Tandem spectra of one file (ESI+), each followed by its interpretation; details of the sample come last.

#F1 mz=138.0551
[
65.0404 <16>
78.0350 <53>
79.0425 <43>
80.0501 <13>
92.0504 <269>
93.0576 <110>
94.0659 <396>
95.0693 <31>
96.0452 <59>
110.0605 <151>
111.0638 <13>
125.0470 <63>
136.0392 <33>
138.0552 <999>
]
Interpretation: Ion formula C7H8NO2+; adduct and structure open. Class: Pyridines and derivatives. tR 0.2 min.
Peak formulas, by exact mass: 78.0350 C5H4N+ loss of C2H4O2; 79.0425 C5H5N+•; 92.0504 C6H6N+ loss of CH2O2; 93.0576 C6H7N+•; 94.0659 C6H8N+ loss of CO2; 96.0452 C5H6NO+ loss of C2H2O; 110.0605 C6H8NO+ loss of CO; 125.0470 C6H7NO2+•; 138.0552 precursor

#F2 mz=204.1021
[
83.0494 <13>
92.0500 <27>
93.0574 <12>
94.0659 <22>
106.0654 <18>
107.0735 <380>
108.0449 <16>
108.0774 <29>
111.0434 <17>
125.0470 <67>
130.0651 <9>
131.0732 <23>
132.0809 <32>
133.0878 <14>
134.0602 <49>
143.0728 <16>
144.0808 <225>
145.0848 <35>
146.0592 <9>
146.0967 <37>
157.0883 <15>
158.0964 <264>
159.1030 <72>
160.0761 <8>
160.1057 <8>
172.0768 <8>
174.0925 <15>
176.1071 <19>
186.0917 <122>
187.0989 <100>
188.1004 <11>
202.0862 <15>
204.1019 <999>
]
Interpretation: Ion formula C12H14NO2+; adduct and structure open. tR 0.4 min.
Peak formulas, by exact mass: 92.0500 C6H6N+; 94.0659 C6H8N+; 106.0654 C7H8N+ loss of C5H6O2; 107.0735 C7H9N+•; 108.0449 C6H6NO+ loss of C6H8O; 125.0470 C6H7NO2+•; 132.0809 C9H10N+ loss of C3H4O2; 134.0602 C8H8NO+ loss of C4H6O; 144.0808 C10H10N+ loss of C2H4O2; 146.0967 C10H12N+ loss of C2H2O2; 158.0964 C11H12N+ loss of CH2O2; 176.1071 C11H14NO+ loss of CO; 186.0917 C12H12NO+ loss of H2O; 187.0989 C12H13NO+•; 204.1019 precursor

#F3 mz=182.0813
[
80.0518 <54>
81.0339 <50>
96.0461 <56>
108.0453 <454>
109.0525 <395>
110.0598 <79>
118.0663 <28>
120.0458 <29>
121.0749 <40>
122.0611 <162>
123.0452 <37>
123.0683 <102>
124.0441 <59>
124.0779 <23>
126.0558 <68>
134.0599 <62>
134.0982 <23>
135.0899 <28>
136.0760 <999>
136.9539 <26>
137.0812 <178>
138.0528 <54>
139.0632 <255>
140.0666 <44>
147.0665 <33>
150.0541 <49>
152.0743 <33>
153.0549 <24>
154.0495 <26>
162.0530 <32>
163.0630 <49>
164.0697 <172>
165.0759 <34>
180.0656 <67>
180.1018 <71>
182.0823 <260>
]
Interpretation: Ion C9H12NO3+, likely [M+H]+ of C9H11NO3; structure open. tR 0.4 min.
Peak formulas, by exact mass: 81.0339 C5H5O+; 108.0453 C6H6NO+ loss of C3H6O2; 109.0525 C6H7NO+•; 110.0598 C6H8NO+ loss of C3H4O2; 122.0611 C7H8NO+ loss of C2H4O2; 123.0683 C7H9NO+•; 126.0558 C6H8NO2+ loss of C3H4O; 134.0599 C8H8NO+ loss of CH4O2; 136.0760 C8H10NO+ loss of CH2O2; 139.0632 C7H9NO2+•; 182.0823 precursor

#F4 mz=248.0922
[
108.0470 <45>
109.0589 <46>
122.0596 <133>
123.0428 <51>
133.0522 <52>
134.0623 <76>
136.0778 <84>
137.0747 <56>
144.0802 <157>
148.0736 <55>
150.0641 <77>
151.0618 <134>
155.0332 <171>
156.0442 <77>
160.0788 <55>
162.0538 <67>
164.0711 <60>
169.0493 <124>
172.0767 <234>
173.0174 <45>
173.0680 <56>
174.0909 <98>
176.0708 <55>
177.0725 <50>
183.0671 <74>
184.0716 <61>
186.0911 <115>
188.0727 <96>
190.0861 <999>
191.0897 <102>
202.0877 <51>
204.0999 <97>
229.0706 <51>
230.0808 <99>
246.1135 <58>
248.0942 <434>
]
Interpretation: Ion formula C13H14NO4+; adduct and structure open. tR 0.4 min.
Peak formulas, by exact mass: 122.0596 C7H8NO+; 156.0442 C10H6NO+ loss of C3H8O3; 164.0711 C9H10NO2+ loss of C4H4O2; 169.0493 C8H9O4+ loss of C5H5N; 172.0767 C11H10NO+ loss of C2H4O3; 174.0909 C11H12NO+ loss of C2H2O3; 176.0708 C10H10NO2+ loss of C3H4O2; 186.0911 C12H12NO+ loss of CH2O3; 190.0861 C11H12NO2+ loss of C2H2O2; 202.0877 C12H12NO2+ loss of CH2O2; 248.0942 precursor

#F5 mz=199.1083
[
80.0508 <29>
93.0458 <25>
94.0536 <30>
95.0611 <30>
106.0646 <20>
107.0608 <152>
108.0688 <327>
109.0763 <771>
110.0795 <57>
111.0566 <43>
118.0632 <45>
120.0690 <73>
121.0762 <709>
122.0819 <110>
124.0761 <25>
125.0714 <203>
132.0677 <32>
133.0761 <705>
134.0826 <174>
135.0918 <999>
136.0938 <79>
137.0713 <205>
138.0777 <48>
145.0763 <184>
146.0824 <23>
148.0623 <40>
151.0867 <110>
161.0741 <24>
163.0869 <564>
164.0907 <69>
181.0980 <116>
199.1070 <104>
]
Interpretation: Ion C9H15N2O3+, likely [M+H]+ of C9H14N2O3; structure open. Class: Diazines. tR 0.5 min.
Possible structures for C9H14N2O3 [M+H]+ (probability): 2-Methyl-3-(2',3',4'-trihydroxybutyl)pyrazine, Cc1nccnc1CC(O)C(O)CO: 36%; 4-(6-methylpyrazin-2-yl)butane-1,2,3-triol, Cc1cncc(CC(O)C(O)CO)n1: 17%; none of these: 47%
Peak formulas, by exact mass: 107.0608 C6H7N2+ loss of C3H8O3; 108.0688 C6H8N2+•; 109.0763 C6H9N2+ loss of C3H6O3; 111.0566 C5H7N2O+ loss of C4H8O2; 121.0762 C7H9N2+ loss of C2H6O3; 125.0714 C6H9N2O+ loss of C3H6O2; 133.0761 C8H9N2+ loss of CH6O3; 134.0826 C5H12NO3+ loss of C4H3N; 135.0918 C8H11N2+ loss of CH2O2 + H2O; 137.0713 C7H9N2O+ loss of C2H6O2; 145.0763 C9H9N2+ loss of 3 H2O; 151.0867 C8H11N2O+ loss of CH4O2; 163.0869 C9H11N2O+ loss of 2 H2O; 181.0980 C9H13N2O2+ loss of H2O; 199.1070 precursor

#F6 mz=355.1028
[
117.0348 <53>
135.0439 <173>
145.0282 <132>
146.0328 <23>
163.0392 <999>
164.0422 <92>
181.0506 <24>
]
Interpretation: Neutral formula C16H18O9 ([M+H]+); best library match Chlorogenic Acid, SMILES O=C(C=Cc1ccc(O)c(O)c1)OC1CC(O)(C(=O)O)CC(O)C1O. Ambiguous: Cryptochlorogenic acid (O=C(C=Cc1ccc(O)c(O)c1)OC1C(O)CC(O)(C(=O)O)CC1O) fits too. tR 0.6 min.
Peak formulas, by exact mass: 117.0348 C8H5O+; 135.0439 C8H7O2+; 145.0282 C9H5O2+

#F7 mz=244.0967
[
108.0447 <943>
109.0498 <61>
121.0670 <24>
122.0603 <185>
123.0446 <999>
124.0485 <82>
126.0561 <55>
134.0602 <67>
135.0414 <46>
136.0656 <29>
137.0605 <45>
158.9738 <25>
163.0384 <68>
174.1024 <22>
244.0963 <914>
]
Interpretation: Ion C14H14NO3+, likely [M+H]+ of C14H13NO3; structure open. tR 0.6 min.
Peak formulas, by exact mass: 108.0447 C6H6NO+; 122.0603 C7H8NO+; 123.0446 C7H7O2+; 126.0561 C6H8NO2+; 134.0602 C8H8NO+; 137.0605 C8H9O2+; 244.0963 precursor

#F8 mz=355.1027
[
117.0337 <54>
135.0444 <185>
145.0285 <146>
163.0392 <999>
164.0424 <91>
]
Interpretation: Chlorogenic Acid, C16H18O9, [M+H]+, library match (level 2). SMILES O=C(C=Cc1ccc(O)c(O)c1)OC1CC(O)(C(=O)O)CC(O)C1O Ambiguous: Cryptochlorogenic acid (O=C(C=Cc1ccc(O)c(O)c1)OC1C(O)CC(O)(C(=O)O)CC1O) fits too. tR 0.9 min.
Peak formulas, by exact mass: 117.0337 C8H5O+; 135.0444 C8H7O2+; 145.0285 C9H5O2+

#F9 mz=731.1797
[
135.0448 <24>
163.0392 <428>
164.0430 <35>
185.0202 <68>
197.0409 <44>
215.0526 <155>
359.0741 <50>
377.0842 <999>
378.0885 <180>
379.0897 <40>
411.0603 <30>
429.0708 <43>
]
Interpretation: Ion formula C32H36NaO18+; adduct and structure open. tR 0.9 min.
Peak formulas, by exact mass: 215.0526 C7H12NaO6+; 359.0741 C16H16NaO8+; 377.0842 C16H18NaO9+

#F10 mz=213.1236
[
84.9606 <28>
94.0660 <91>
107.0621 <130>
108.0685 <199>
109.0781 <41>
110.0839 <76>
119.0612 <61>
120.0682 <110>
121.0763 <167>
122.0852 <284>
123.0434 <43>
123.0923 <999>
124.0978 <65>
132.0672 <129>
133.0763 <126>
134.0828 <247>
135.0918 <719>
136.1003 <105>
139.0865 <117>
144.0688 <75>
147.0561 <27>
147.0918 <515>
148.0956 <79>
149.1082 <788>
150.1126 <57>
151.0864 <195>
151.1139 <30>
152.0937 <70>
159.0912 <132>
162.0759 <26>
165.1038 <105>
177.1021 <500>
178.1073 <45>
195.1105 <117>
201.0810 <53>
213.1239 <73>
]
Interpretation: Ion C10H17N2O3+, likely [M+H]+ of C10H16N2O3; structure open. tR 1.0 min.
Possible structures for C10H16N2O3 [M+H]+ (probability): 4-(5,6-dimethylpyrazin-2-yl)butane-1,2,3-triol, Cc1ncc(CC(O)C(O)CO)nc1C: 13%; Cc1cnc(C)c(CC(O)C(O)CO)n1 (in silico): 6%; Cc1cnc(CC(O)C(O)CO)c(C)n1 (in silico): 3%; none of these: 78%
Peak formulas, by exact mass: 94.0660 C6H8N+; 108.0685 C6H8N2+•; 119.0612 C7H7N2+ loss of C3H10O3; 120.0682 C7H8N2+•; 121.0763 C7H9N2+ loss of C3H8O3; 122.0852 C7H10N2+•; 123.0923 C7H11N2+ loss of C3H6O3; 133.0763 C8H9N2+ loss of C2H8O3; 135.0918 C8H11N2+ loss of C2H6O3; 136.1003 C8H12N2+•; 139.0865 C7H11N2O+ loss of C3H6O2; 147.0918 C9H11N2+ loss of CH6O3; 149.1082 C9H13N2+ loss of CH2O2 + H2O; 151.0864 C8H11N2O+ loss of C2H6O2; 159.0912 C10H11N2+ loss of 3 H2O; 177.1021 C10H13N2O+ loss of 2 H2O; 213.1239 precursor

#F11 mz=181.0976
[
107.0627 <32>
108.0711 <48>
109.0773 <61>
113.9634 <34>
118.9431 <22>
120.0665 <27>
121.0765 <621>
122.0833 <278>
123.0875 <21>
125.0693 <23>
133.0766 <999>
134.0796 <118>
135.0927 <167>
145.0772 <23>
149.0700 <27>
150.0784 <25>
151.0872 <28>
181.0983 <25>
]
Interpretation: Ion formula C9H13N2O2+; adduct and structure open. tR 1.0 min.
Peak formulas, by exact mass: 109.0773 C6H9N2+ loss of C3H4O2; 121.0765 C7H9N2+ loss of C2H4O2; 122.0833 C7H10N2+•; 133.0766 C8H9N2+ loss of CH4O2; 135.0927 C8H11N2+ loss of CH2O2; 181.0983 precursor

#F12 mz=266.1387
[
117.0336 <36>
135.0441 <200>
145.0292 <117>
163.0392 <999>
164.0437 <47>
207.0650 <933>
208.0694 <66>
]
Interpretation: C14H20NO4, seen as [M]+. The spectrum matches Caffeoylcholine, C[N+](C)(C)CCOC(=O)C=Cc1ccc(O)c(O)c1 (MSI level 2). tR 1.0 min.
Peak formulas, by exact mass: 117.0336 C8H5O+; 135.0441 C8H7O2+; 145.0292 C9H5O2+; 207.0650 C11H11O4+ loss of C3H9N

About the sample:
Organism or sample type: Coffea arabica
Acquired on: maXis
Preparation in this study: Solid coffee extracted in ethanol-water 19:1, brewed coffee in ethanol-water 9:1 (FoodOmics protocol); sulfadimethoxine internal standard; C18 reverse-phase UHPLC, Bruker maXis Impact HD, ESI positive, MS/MS.
Caffeine: caffeinated
Material: brewed liquid coffee
Latitude and longitude as deposited: 32.87 N, 117.23 W
Method: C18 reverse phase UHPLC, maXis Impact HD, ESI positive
Extract: ethanol-water (9:1)
Data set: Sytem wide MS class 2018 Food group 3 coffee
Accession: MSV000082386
